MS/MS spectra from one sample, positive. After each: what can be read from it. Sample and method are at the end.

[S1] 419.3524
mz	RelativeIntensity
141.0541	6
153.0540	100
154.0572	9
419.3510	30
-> Ion C27H47O3+, likely [M+H]+ of C27H46O3; structure open. Estimated probability 0.91. It comes off at 12.4 min.
Assigned peaks: 419.3510 C27H47O3+ (precursor); 153.0540 C8H9O3+; 141.0541 C7H9O3+
Chance of each structure for C27H46O3 [M+H]+: CCCCCCCCCCCCCCCCCCCCC1=CC(=O)C=C(OC)C1=O (in silico), p=0.08; COc1c(O)cc(O)cc1CCC(C)CCCC(C)CCCC(C)CCC=C(C)C, p=0.04; other, p=0.88

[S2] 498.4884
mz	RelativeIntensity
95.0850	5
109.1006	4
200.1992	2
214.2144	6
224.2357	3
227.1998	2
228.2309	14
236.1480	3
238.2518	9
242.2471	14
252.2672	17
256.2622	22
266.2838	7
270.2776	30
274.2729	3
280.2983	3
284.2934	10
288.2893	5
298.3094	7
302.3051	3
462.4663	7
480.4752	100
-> Ion C31H64NO3+, likely [M+H]+ of C31H63NO3; structure open. Likely class: Sphingolipids. Estimated probability 0.95. It comes off at 12.8 min.
Assigned peaks: 480.4752 C31H62NO2+ (loss of H2O); 462.4663 C31H60NO+ (loss of 2 H2O); 298.3094 C19H40NO+; 288.2893 C17H38NO2+; 284.2934 C18H38NO+; 270.2776 C17H36NO+; 266.2838 C18H36N+; 256.2622 C16H34NO+; 252.2672 C17H34N+; 242.2471 C15H32NO+; 238.2518 C16H32N+; 228.2309 C14H30NO+; 109.1006 C8H13+; 95.0850 C7H11+

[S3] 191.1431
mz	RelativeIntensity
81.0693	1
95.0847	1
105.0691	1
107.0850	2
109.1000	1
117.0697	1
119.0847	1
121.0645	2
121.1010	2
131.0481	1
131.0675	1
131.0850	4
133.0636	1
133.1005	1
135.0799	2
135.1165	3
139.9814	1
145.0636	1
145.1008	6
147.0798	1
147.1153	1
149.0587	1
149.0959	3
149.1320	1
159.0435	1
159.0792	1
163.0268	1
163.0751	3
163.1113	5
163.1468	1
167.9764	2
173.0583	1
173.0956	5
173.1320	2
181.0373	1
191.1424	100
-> The ion is C13H19O+. Estimated probability 0.99. It comes off at 14.6 min.
Assigned peaks: 191.1424 C13H19O+ (precursor); 173.1320 C13H17+ (loss of H2O); 163.1468 C12H19+ (loss of CO); 163.1113 C11H15O+ (loss of C2H4); 149.1320 C11H17+ (loss of C2H2O); 149.0959 C10H13O+ (loss of C3H6); 147.1153 C11H15+ (loss of C2H4O); 147.0798 C10H11O+ (loss of C3H8); 145.1008 C11H13+ (loss of C2H6O); 135.1165 C10H15+ (loss of C3H4O); 135.0799 C9H11O+ (loss of C4H8); 133.1005 C10H13+ (loss of C3H6O); 133.0636 C9H9O+ (loss of C4H10); 131.0850 C10H11+ (loss of C3H8O); 121.1010 C9H13+ (loss of C4H6O); 121.0645 C8H9O+ (loss of C5H10); 119.0847 C9H11+ (loss of C4H8O); 117.0697 C9H9+ (loss of C4H10O); 109.1000 C8H13+ (loss of C5H6O); 107.0850 C8H11+ (loss of C5H8O); 105.0691 C8H9+ (loss of C5H10O); 95.0847 C7H11+ (loss of C6H8O); 81.0693 C6H9+ (loss of C7H10O)

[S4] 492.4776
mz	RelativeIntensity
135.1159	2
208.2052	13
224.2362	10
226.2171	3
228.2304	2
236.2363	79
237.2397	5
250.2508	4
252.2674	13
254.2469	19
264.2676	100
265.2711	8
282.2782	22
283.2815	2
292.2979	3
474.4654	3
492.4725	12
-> Cer 32:1;O2, C32H63NO3, [M+H-H2O]+; ceramide by its class-specific fragments. It comes off at 12.9 min.
Assigned peaks: 492.4725 C32H62NO2+ (precursor); 282.2782 C18H36NO+; 264.2676 C18H34N+; 254.2469 C16H32NO+; 252.2674 C17H34N+; 236.2363 C16H30N+; 224.2362 C15H30N+; 208.2052 C14H26N+

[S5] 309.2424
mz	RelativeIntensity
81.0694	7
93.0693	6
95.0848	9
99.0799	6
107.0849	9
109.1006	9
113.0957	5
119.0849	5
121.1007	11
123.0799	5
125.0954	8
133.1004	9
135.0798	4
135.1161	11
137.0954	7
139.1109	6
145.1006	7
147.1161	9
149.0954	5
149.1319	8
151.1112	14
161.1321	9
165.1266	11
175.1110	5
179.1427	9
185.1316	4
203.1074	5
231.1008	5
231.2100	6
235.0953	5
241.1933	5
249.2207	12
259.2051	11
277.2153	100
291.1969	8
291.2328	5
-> The ion is C19H33O3+. Likely class: Fatty Acyls. Estimated probability 0.99. It comes off at 15.8 min.
Assigned peaks: 277.2153 C18H29O2+ (loss of CH4O); 259.2051 C18H27O+ (loss of CH6O2); 249.2207 C17H29O+ (loss of C2H4O2); 241.1933 C18H25+ (loss of CH8O3); 231.2100 C17H27+ (loss of C2H6O3); 179.1427 C12H19O+ (loss of C7H14O2); 165.1266 C11H17O+ (loss of C8H16O2); 161.1321 C12H17+ (loss of C7H16O3); 151.1112 C10H15O+ (loss of C9H18O2); 149.1319 C11H17+ (loss of C8H16O3); 149.0954 C10H13O+ (loss of C9H20O2); 147.1161 C11H15+ (loss of C8H18O3); 145.1006 C11H13+ (loss of C8H20O3); 139.1109 C9H15O+ (loss of C10H18O2); 137.0954 C9H13O+ (loss of C10H20O2); 135.1161 C10H15+ (loss of C9H18O3); 135.0798 C9H11O+ (loss of C10H22O2); 133.1004 C10H13+ (loss of C9H20O3); 125.0954 C8H13O+ (loss of C11H20O2); 123.0799 C8H11O+ (loss of C11H22O2); 121.1007 C9H13+ (loss of C10H20O3); 119.0849 C9H11+ (loss of C10H22O3); 113.0957 C7H13O+ (loss of C12H20O2); 109.1006 C8H13+; 107.0849 C8H11+; 99.0799 C6H11O+; 95.0848 C7H11+; 93.0693 C7H9+; 81.0694 C6H9+

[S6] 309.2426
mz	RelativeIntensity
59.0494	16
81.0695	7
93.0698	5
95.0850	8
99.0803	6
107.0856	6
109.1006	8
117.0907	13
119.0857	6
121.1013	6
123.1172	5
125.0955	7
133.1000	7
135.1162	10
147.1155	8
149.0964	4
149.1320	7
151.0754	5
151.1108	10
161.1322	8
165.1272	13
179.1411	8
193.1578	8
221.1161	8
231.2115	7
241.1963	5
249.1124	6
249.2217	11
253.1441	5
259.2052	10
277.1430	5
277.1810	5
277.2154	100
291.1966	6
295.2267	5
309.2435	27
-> The ion is C19H33O3+. Likely class: Fatty Acyls. Estimated probability 0.99. It comes off at 14.5 min.
Assigned peaks: 309.2435 C19H33O3+ (precursor); 277.2154 C18H29O2+ (loss of CH4O); 259.2052 C18H27O+ (loss of CH6O2); 193.1578 C13H21O+ (loss of C6H12O2); 165.1272 C11H17O+ (loss of C8H16O2); 161.1322 C12H17+ (loss of C7H16O3); 151.1108 C10H15O+ (loss of C9H18O2); 151.0754 C9H11O2+ (loss of C10H22O); 149.1320 C11H17+ (loss of C8H16O3); 149.0964 C10H13O+ (loss of C9H20O2); 147.1155 C11H15+ (loss of C8H18O3); 135.1162 C10H15+ (loss of C9H18O3); 133.1000 C10H13+ (loss of C9H20O3); 125.0955 C8H13O+ (loss of C11H20O2); 123.1172 C9H15+ (loss of C10H18O3); 121.1013 C9H13+ (loss of C10H20O3); 119.0857 C9H11+ (loss of C10H22O3); 117.0907 C6H13O2+ (loss of C13H20O); 109.1006 C8H13+; 107.0856 C8H11+; 99.0803 C6H11O+; 95.0850 C7H11+; 93.0698 C7H9+; 81.0695 C6H9+; 59.0494 C3H7O+

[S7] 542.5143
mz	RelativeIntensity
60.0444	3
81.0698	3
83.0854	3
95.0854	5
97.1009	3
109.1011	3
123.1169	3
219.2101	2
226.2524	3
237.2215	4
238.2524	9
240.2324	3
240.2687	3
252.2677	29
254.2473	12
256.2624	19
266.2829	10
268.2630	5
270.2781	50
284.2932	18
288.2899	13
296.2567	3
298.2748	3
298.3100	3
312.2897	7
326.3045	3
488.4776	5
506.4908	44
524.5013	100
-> Ion C33H68NO4+, likely [M+H]+ of C33H67NO4; structure open. Likely class: Sphingolipids. Estimated probability 0.97. It comes off at 12.7 min.
Assigned peaks: 524.5013 C33H66NO3+ (loss of H2O); 506.4908 C33H64NO2+ (loss of 2 H2O); 284.2932 C18H38NO+; 270.2781 C17H36NO+; 268.2630 C17H34NO+; 266.2829 C18H36N+; 256.2624 C16H34NO+; 254.2473 C16H32NO+; 252.2677 C17H34N+; 238.2524 C16H32N+; 95.0854 C7H11+

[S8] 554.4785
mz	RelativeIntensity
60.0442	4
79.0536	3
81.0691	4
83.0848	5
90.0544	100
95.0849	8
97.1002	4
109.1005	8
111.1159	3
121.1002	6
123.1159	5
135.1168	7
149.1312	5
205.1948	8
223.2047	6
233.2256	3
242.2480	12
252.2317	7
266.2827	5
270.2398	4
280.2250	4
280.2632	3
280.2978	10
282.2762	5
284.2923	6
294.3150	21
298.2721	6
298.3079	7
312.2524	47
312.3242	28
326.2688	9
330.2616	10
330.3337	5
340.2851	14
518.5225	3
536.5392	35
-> Ion C33H64NO5+, likely [M+H]+ of C33H63NO5; structure open. Likely class: Carboxylic acids and derivatives. Estimated probability 0.92. It comes off at 13.2 min.
Assigned peaks: 330.2616 C18H36NO4+; 312.3242 C20H42NO+; 312.2524 C18H34NO3+; 298.2721 C18H36NO2+; 294.3150 C20H40N+; 280.2978 C19H38N+; 280.2250 C17H30NO2+; 266.2827 C18H36N+; 252.2317 C16H30NO+; 223.2047 C15H27O+; 205.1948 C15H25+; 149.1312 C11H17+; 135.1168 C10H15+; 123.1159 C9H15+; 121.1002 C9H13+; 109.1005 C8H13+; 97.1002 C7H13+; 95.0849 C7H11+; 90.0544 C3H8NO2+; 83.0848 C6H11+; 81.0691 C6H9+
Chance of each structure for C33H63NO5 [M+H]+: COC(=O)CNC(=O)CC(CCCCCCCCCC(C)C)OC(=O)CCCCCCCCCCCC(C)C (in silico), p=0.21; other, p=0.79

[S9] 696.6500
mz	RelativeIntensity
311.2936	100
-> The ion is C43H86NO5+. Estimated probability 0.97. It comes off at 13.8 min.
Assigned peaks: 311.2936 C20H39O2+

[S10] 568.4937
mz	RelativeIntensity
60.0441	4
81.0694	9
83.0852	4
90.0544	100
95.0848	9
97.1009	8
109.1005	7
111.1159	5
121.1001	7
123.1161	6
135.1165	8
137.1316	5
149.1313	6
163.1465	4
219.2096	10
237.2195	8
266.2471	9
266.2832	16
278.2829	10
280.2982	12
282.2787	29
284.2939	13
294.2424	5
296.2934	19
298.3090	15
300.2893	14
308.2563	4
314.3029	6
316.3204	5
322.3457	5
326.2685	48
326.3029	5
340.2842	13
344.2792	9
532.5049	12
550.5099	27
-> Ion C34H66NO5+, likely [M+H]+ of C34H65NO5; structure open. Likely class: Carboxylic acids and derivatives. Estimated probability 0.99. It comes off at 13.8 min.
Assigned peaks: 344.2792 C19H38NO4+; 340.2842 C20H38NO3+; 326.2685 C19H36NO3+; 322.3457 C22H44N+; 316.3204 C19H42NO2+; 300.2893 C18H38NO2+; 298.3090 C19H40NO+; 296.2934 C19H38NO+; 294.2424 C18H32NO2+; 284.2939 C18H38NO+; 282.2787 C18H36NO+; 280.2982 C19H38N+; 278.2829 C19H36N+; 266.2832 C18H36N+; 266.2471 C17H32NO+; 237.2195 C16H29O+; 219.2096 C16H27+; 149.1313 C11H17+; 137.1316 C10H17+; 135.1165 C10H15+; 123.1161 C9H15+; 121.1001 C9H13+; 111.1159 C8H15+; 109.1005 C8H13+; 97.1009 C7H13+; 95.0848 C7H11+; 90.0544 C3H8NO2+; 81.0694 C6H9+; 60.0441 C2H6NO+

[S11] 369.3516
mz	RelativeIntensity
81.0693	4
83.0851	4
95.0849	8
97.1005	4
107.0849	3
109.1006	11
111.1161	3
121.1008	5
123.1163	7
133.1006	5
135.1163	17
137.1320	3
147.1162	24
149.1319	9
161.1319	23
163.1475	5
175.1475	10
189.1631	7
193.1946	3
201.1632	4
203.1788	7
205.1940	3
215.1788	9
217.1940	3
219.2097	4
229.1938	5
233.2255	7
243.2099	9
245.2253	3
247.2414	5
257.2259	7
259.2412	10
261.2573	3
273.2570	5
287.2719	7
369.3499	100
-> The ion is C27H45+. Likely class: Steroids and steroid derivatives. Estimated probability 1.00. It comes off at 15.2 min.
Assigned peaks: 369.3499 C27H45+ (precursor); 287.2719 C21H35+ (loss of C6H10); 273.2570 C20H33+ (loss of C7H12); 261.2573 C19H33+ (loss of C8H12); 259.2412 C19H31+ (loss of C8H14); 257.2259 C19H29+ (loss of C8H16); 247.2414 C18H31+ (loss of C9H14); 245.2253 C18H29+ (loss of C9H16); 243.2099 C18H27+ (loss of C9H18); 233.2255 C17H29+ (loss of C10H16); 229.1938 C17H25+ (loss of C10H20); 219.2097 C16H27+ (loss of C11H18); 217.1940 C16H25+ (loss of C11H20); 215.1788 C16H23+ (loss of C11H22); 205.1940 C15H25+ (loss of C12H20); 203.1788 C15H23+ (loss of C12H22); 201.1632 C15H21+ (loss of C12H24); 193.1946 C14H25+ (loss of C13H20); 189.1631 C14H21+ (loss of C13H24); 175.1475 C13H19+ (loss of C14H26); 163.1475 C12H19+; 161.1319 C12H17+; 149.1319 C11H17+; 147.1162 C11H15+; 137.1320 C10H17+; 135.1163 C10H15+; 133.1006 C10H13+; 123.1163 C9H15+; 121.1008 C9H13+; 111.1161 C8H15+; 109.1006 C8H13+; 107.0849 C8H11+; 97.1005 C7H13+; 95.0849 C7H11+; 83.0851 C6H11+; 81.0693 C6H9+

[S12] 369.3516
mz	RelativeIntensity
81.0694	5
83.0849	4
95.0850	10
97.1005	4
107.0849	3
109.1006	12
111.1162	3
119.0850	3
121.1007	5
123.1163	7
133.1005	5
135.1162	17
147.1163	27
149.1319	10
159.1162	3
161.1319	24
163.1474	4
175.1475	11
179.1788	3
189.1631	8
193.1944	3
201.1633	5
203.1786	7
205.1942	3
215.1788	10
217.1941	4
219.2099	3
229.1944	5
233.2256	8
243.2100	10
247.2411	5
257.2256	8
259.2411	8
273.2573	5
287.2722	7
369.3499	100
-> The ion is C27H45+. Likely class: Steroids and steroid derivatives. Estimated probability 1.00. It comes off at 15.8 min.
Assigned peaks: 369.3499 C27H45+ (precursor); 287.2722 C21H35+ (loss of C6H10); 273.2573 C20H33+ (loss of C7H12); 259.2411 C19H31+ (loss of C8H14); 257.2256 C19H29+ (loss of C8H16); 247.2411 C18H31+ (loss of C9H14); 243.2100 C18H27+ (loss of C9H18); 233.2256 C17H29+ (loss of C10H16); 229.1944 C17H25+ (loss of C10H20); 219.2099 C16H27+ (loss of C11H18); 217.1941 C16H25+ (loss of C11H20); 215.1788 C16H23+ (loss of C11H22); 205.1942 C15H25+ (loss of C12H20); 203.1786 C15H23+ (loss of C12H22); 201.1633 C15H21+ (loss of C12H24); 193.1944 C14H25+ (loss of C13H20); 189.1631 C14H21+ (loss of C13H24); 179.1788 C13H23+ (loss of C14H22); 175.1475 C13H19+ (loss of C14H26); 163.1474 C12H19+; 161.1319 C12H17+; 159.1162 C12H15+; 149.1319 C11H17+; 147.1163 C11H15+; 135.1162 C10H15+; 133.1005 C10H13+; 123.1163 C9H15+; 121.1007 C9H13+; 119.0850 C9H11+; 111.1162 C8H15+; 109.1006 C8H13+; 107.0849 C8H11+; 97.1005 C7H13+; 95.0850 C7H11+; 83.0849 C6H11+; 81.0694 C6H9+

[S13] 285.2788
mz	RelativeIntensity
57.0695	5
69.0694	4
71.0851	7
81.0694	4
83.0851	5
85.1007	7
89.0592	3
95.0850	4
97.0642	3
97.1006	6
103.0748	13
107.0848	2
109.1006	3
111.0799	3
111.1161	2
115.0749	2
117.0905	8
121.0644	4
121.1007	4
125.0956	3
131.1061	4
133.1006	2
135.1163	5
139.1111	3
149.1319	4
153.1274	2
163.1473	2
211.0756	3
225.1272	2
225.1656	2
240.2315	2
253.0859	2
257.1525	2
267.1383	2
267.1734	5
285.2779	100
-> Ion C18H37O2+, likely [M+H]+ of C18H36O2; structure open. Likely class: Fatty Acyls. Estimated probability 0.97. It comes off at 15.2 min.
Assigned peaks: 285.2779 C18H37O2+ (precursor); 153.1274 C10H17O+ (loss of C8H20O); 149.1319 C11H17+ (loss of C7H20O2); 139.1111 C9H15O+ (loss of C9H22O); 135.1163 C10H15+ (loss of C8H22O2); 131.1061 C7H15O2+ (loss of C11H22); 125.0956 C8H13O+ (loss of C10H24O); 121.1007 C9H13+ (loss of C9H24O2); 117.0905 C6H13O2+ (loss of C12H24); 115.0749 C6H11O2+ (loss of C12H26); 111.1161 C8H15+ (loss of C10H22O2); 111.0799 C7H11O+ (loss of C11H26O); 109.1006 C8H13+ (loss of C10H24O2); 107.0848 C8H11+ (loss of C10H26O2); 103.0748 C5H11O2+ (loss of C13H26); 97.1006 C7H13+ (loss of C11H24O2); 97.0642 C6H9O+ (loss of C12H28O); 95.0850 C7H11+ (loss of C11H26O2); 85.1007 C6H13+; 83.0851 C6H11+; 81.0694 C6H9+; 71.0851 C5H11+; 69.0694 C5H9+; 57.0695 C4H9+

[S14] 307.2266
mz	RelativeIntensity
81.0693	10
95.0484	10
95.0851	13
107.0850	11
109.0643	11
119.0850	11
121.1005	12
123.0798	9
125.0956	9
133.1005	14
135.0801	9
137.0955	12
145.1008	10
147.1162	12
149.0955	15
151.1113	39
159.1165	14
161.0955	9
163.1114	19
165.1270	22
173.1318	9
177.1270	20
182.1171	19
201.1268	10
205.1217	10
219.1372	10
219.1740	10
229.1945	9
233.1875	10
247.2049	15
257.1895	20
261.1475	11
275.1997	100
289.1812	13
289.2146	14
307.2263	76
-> The ion is C19H31O3+. Estimated probability 1.00. It comes off at 15.6 min.
Assigned peaks: 307.2263 C19H31O3+ (precursor); 289.2146 C19H29O2+ (loss of H2O); 275.1997 C18H27O2+ (loss of CH4O); 257.1895 C18H25O+ (loss of CH6O2); 247.2049 C17H27O+ (loss of C2H4O2); 229.1945 C17H25+ (loss of C2H6O3); 219.1740 C15H23O+ (loss of C4H8O2); 219.1372 C14H19O2+ (loss of C5H12O); 205.1217 C13H17O2+ (loss of C6H14O); 177.1270 C12H17O+ (loss of C7H14O2); 173.1318 C13H17+ (loss of C6H14O3); 165.1270 C11H17O+ (loss of C8H14O2); 163.1114 C11H15O+ (loss of C8H16O2); 161.0955 C11H13O+ (loss of C8H18O2); 159.1165 C12H15+ (loss of C7H16O3); 151.1113 C10H15O+ (loss of C9H16O2); 149.0955 C10H13O+ (loss of C9H18O2); 147.1162 C11H15+ (loss of C8H16O3); 145.1008 C11H13+ (loss of C8H18O3); 137.0955 C9H13O+ (loss of C10H18O2); 135.0801 C9H11O+ (loss of C10H20O2); 133.1005 C10H13+ (loss of C9H18O3); 125.0956 C8H13O+ (loss of C11H18O2); 123.0798 C8H11O+ (loss of C11H20O2); 121.1005 C9H13+ (loss of C10H18O3); 119.0850 C9H11+ (loss of C10H20O3); 109.0643 C7H9O+ (loss of C12H22O2); 107.0850 C8H11+; 95.0851 C7H11+; 95.0484 C6H7O+; 81.0693 C6H9+

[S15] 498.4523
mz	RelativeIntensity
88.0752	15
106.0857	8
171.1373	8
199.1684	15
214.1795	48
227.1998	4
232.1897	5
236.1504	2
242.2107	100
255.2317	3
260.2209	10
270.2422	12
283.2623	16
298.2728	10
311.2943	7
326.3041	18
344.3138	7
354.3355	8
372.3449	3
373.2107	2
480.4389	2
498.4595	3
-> The ion is C30H60NO4+. Likely class: Fatty Acyls. Estimated probability 1.00. It comes off at 12.3 min.
Assigned peaks: 354.3355 C22H44NO2+ (loss of C8H16O2); 344.3138 C20H42NO3+ (loss of C10H18O); 326.3041 C20H40NO2+ (loss of C10H20O2); 298.2728 C18H36NO2+; 283.2623 C18H35O2+; 270.2422 C16H32NO2+; 260.2209 C14H30NO3+; 242.2107 C14H28NO2+; 232.1897 C12H26NO3+; 214.1795 C12H24NO2+; 199.1684 C12H23O2+; 171.1373 C10H19O2+; 106.0857 C4H12NO2+; 88.0752 C4H10NO+

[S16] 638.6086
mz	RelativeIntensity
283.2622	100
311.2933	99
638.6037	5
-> Ion formula probably C40H80NO4+. Estimated probability 0.79. It comes off at 13.1 min.
Assigned peaks: 638.6037 C40H80NO4+ (precursor); 311.2933 C20H39O2+; 283.2622 C18H35O2+

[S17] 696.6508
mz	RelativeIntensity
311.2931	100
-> The ion is C43H86NO5+. Estimated probability 0.94. It comes off at 12.6 min.
Assigned peaks: 311.2931 C20H39O2+
Chance of each structure for C43H86NO5 [M]+: 2-hydroxyethyl-methyl-bis(2-octadecanoyloxyethyl)azanium, CCCCCCCCCCCCCCCCCC(=O)OCC[N+](C)(CCO)CCOC(=O)CCCCCCCCCCCCCCCCC, p=0.27; other, p=0.73

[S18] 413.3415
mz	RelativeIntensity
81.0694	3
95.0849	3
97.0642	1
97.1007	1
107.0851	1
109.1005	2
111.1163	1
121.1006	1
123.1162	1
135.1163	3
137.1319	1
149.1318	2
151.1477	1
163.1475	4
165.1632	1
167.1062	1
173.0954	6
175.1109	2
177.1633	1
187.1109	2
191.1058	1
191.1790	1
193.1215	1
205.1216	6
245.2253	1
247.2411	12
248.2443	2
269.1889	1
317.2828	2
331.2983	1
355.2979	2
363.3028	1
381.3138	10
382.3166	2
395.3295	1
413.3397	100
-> The ion is C28H45O2+. Likely class: Steroids and steroid derivatives. Estimated probability 1.00. It comes off at 12.5 min.
Assigned peaks: 413.3397 C28H45O2+ (precursor); 395.3295 C28H43O+ (loss of H2O); 381.3138 C27H41O+ (loss of CH4O); 363.3028 C27H39+ (loss of CH6O2); 355.2979 C25H39O+ (loss of C3H6O); 331.2983 C23H39O+ (loss of C5H6O); 317.2828 C22H37O+ (loss of C6H8O); 269.1889 C19H25O+ (loss of C9H20O); 247.2411 C18H31+ (loss of C10H14O2); 245.2253 C18H29+ (loss of C10H16O2); 205.1216 C13H17O2+; 193.1215 C12H17O2+; 191.1790 C14H23+; 191.1058 C12H15O2+; 187.1109 C13H15O+; 177.1633 C13H21+; 175.1109 C12H15O+; 173.0954 C12H13O+; 167.1062 C10H15O2+; 165.1632 C12H21+; 163.1475 C12H19+; 151.1477 C11H19+; 149.1318 C11H17+; 137.1319 C10H17+; 135.1163 C10H15+; 123.1162 C9H15+; 121.1006 C9H13+; 111.1163 C8H15+; 109.1005 C8H13+; 107.0851 C8H11+; 97.1007 C7H13+; 97.0642 C6H9O+; 95.0849 C7H11+; 81.0694 C6H9+
Chance of each structure for C28H44O2 [M+H]+: COC1=CC2=CC(=O)CCC2(C)C2CCC3(C)C(C(C)CCCC(C)C)CCC3C12, p=0.10; COC1=CC2C(CCC3(C)C(C(C)CCCC(C)C)CCC23)C2(C)CCC(=O)C=C12, p=0.05; other, p=0.85

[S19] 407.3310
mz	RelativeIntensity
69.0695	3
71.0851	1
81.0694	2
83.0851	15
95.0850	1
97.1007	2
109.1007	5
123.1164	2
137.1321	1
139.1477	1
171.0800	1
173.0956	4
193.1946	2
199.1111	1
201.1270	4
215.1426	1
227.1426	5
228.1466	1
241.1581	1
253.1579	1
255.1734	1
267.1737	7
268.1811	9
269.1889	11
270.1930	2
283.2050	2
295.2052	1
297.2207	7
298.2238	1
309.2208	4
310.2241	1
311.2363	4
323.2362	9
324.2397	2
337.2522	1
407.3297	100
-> The ion is C29H43O+. Likely class: Steroids and steroid derivatives. Estimated probability 0.99. It comes off at 12.9 min.
Assigned peaks: 407.3297 C29H43O+ (precursor); 337.2522 C24H33O+ (loss of C5H10); 323.2362 C23H31O+ (loss of C6H12); 311.2363 C22H31O+ (loss of C7H12); 309.2208 C22H29O+ (loss of C7H14); 297.2207 C21H29O+ (loss of C8H14); 295.2052 C21H27O+ (loss of C8H16); 283.2050 C20H27O+ (loss of C9H16); 269.1889 C19H25O+ (loss of C10H18); 268.1811 C19H24O+•; 267.1737 C19H23O+ (loss of C10H20); 255.1734 C18H23O+ (loss of C11H20); 253.1579 C18H21O+ (loss of C11H22); 241.1581 C17H21O+ (loss of C12H22); 227.1426 C16H19O+ (loss of C13H24); 215.1426 C15H19O+ (loss of C14H24); 201.1270 C14H17O+; 199.1111 C14H15O+; 193.1946 C14H25+; 173.0956 C12H13O+; 171.0800 C12H11O+; 139.1477 C10H19+; 137.1321 C10H17+; 123.1164 C9H15+; 109.1007 C8H13+; 97.1007 C7H13+; 95.0850 C7H11+; 83.0851 C6H11+; 81.0694 C6H9+; 71.0851 C5H11+; 69.0695 C5H9+

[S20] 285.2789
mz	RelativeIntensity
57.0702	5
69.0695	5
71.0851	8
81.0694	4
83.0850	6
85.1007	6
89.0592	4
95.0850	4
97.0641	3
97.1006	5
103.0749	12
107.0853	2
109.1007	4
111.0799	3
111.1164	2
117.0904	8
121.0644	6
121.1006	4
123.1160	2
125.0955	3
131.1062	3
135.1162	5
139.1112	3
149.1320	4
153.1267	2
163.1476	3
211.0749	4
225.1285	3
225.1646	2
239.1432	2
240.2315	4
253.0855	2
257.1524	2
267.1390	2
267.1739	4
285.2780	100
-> Ion C18H37O2+, likely [M+H]+ of C18H36O2; structure open. Likely class: Fatty Acyls. Estimated probability 0.97. It comes off at 15.6 min.
Assigned peaks: 285.2780 C18H37O2+ (precursor); 153.1267 C10H17O+ (loss of C8H20O); 149.1320 C11H17+ (loss of C7H20O2); 139.1112 C9H15O+ (loss of C9H22O); 135.1162 C10H15+ (loss of C8H22O2); 131.1062 C7H15O2+ (loss of C11H22); 125.0955 C8H13O+ (loss of C10H24O); 123.1160 C9H15+ (loss of C9H22O2); 121.1006 C9H13+ (loss of C9H24O2); 117.0904 C6H13O2+ (loss of C12H24); 111.1164 C8H15+ (loss of C10H22O2); 111.0799 C7H11O+ (loss of C11H26O); 109.1007 C8H13+ (loss of C10H24O2); 107.0853 C8H11+ (loss of C10H26O2); 103.0749 C5H11O2+ (loss of C13H26); 97.1006 C7H13+ (loss of C11H24O2); 97.0641 C6H9O+ (loss of C12H28O); 95.0850 C7H11+ (loss of C11H26O2); 85.1007 C6H13+; 83.0850 C6H11+; 81.0694 C6H9+; 71.0851 C5H11+; 69.0695 C5H9+; 57.0702 C4H9+

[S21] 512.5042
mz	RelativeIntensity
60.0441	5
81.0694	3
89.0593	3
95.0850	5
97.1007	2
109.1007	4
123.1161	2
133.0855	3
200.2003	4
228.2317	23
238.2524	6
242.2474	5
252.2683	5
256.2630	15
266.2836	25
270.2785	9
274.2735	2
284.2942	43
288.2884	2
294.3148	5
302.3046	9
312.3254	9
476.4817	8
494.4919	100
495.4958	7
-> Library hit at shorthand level: Cer 32:0;O2 | C32H65NO3 | [M+H]+. Class: ceramide. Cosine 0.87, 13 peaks. It comes off at 13.5 min.
Assigned peaks: 494.4919 C32H64NO2+ (loss of H2O); 476.4817 C32H62NO+ (loss of 2 H2O); 302.3046 C18H40NO2+; 284.2942 C18H38NO+; 274.2735 C16H36NO2+; 266.2836 C18H36N+; 256.2630 C16H34NO+; 238.2524 C16H32N+; 228.2317 C14H30NO+; 123.1161 C9H15+; 109.1007 C8H13+; 97.1007 C7H13+; 95.0850 C7H11+

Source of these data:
Source given for the study: environmental samples
Acquired on: LTQ Orbitrap Elite
Run details: site: Tijuana River; material: seawater or river water; setting: river water (Tijuana River); latitude and longitude as deposited: 32.55 N, 117.08 W; method: LC-MS/MS positive mode, LTQ Orbitrap Elite; extract: PPL solid-phase extraction
Title: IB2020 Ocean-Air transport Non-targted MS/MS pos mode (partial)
